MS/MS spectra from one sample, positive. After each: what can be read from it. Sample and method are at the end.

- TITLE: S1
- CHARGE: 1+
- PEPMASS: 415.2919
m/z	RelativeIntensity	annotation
70.066	15.6	C4H8N+
72.081	64.6	C4H10N+
84.045	7.9	C4H6NO+
84.081	4.1	C5H10N+
86.097	100.0	C5H12N+
110.071	2.8
120.081	9.5	C8H10N+
129.102	2.8
132.102	6.2	C6H14NO2+
143.118	10.0	C7H15N2O+
148.061	2.2
157.134	48.0	C8H17N2O+
171.113	9.4	C8H15N2O2+
185.129	29.2	C9H17N2O2+
185.164	10.2	C10H21N2O+
199.181	4.9	C11H23N2O+
213.160	4.7	C11H21N2O2+
227.176	2.1
231.171	22.8	C11H23N2O3+
239.176	2.4
245.186	7.1	C12H25N2O3+
284.198	11.8	C14H26N3O3+
$$$$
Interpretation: Likely formula C20H38N4O5 ([M+H]+, ion C20H39N4O5+). Likely class: Polypeptides. (p = 0.97). RT 3.0 min.
Ranked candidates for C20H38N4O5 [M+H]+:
- CCC(C)C(NC(=O)C(NC(=O)C(NC(=O)C(C)N)C(C)CC)C(C)C)C(=O)O (in silico) (0.07)
- CCC(C)C(NC(=O)C(C)N)C(=O)NC(C(=O)NC(CC(C)C)C(=O)O)C(C)C (in silico) (0.03)
- other (0.90)

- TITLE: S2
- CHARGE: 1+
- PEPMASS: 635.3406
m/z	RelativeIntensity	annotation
70.065	31.0	C4H8N+
72.081	12.1	C4H10N+
84.081	9.4	C5H10N+
86.097	100.0	C5H12N+
104.053	9.3
120.081	34.1	C8H10N+
133.061	34.1	C4H9N2O3+
136.076	13.5	C8H10NO+
140.071	14.6	C7H10NO2+
148.076	16.4	C9H10NO+
169.134	8.2	C9H17N2O+
199.181	37.1	C11H23N2O+
217.137	13.5
227.176	33.3	C12H23N2O2+
243.134	8.3
245.132	9.6	C19H17+
249.124	10.0	C13H17N2O3+
280.129	15.1	C13H18N3O4+
287.139	11.3	C16H19N2O3+
302.154	12.7	C21H20NO+
305.149	38.0	C16H21N2O4+
356.218	9.0	C17H30N3O5+
$$$$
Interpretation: Likely formula C30H46N6O9 ([M+H]+, ion C30H47N6O9+). (p = 0.98). RT 3.0 min.

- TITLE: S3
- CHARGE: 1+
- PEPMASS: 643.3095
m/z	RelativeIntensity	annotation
70.065	26.1	C4H8N+
72.081	23.4	C4H10N+
84.081	14.1	C5H10N+
86.097	100.0	C5H12N+
110.072	6.3	C5H8N3+
120.081	81.2	C8H10N+
129.103	6.4	C6H13N2O+
136.076	40.6	C8H10NO+
177.103	19.5	C10H13N2O+
193.098	50.2	C10H13N2O2+
205.098	6.4	C11H13N2O2+
219.135	4.9
221.092	43.0	C11H13N2O3+
233.166	6.0	C14H21N2O+
278.114	34.0	C13H16N3O4+
295.144	7.2	C18H19N2O2+
363.130	17.8	C16H19N4O6+
379.174	4.2
397.187	20.0
425.180	4.3
469.226	4.8
510.272	4.2
$$$$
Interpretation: Likely formula C31H42N6O9 ([M+H]+, ion C31H43N6O9+). Likely class: Polypeptides. (p = 0.98). RT 3.1 min.
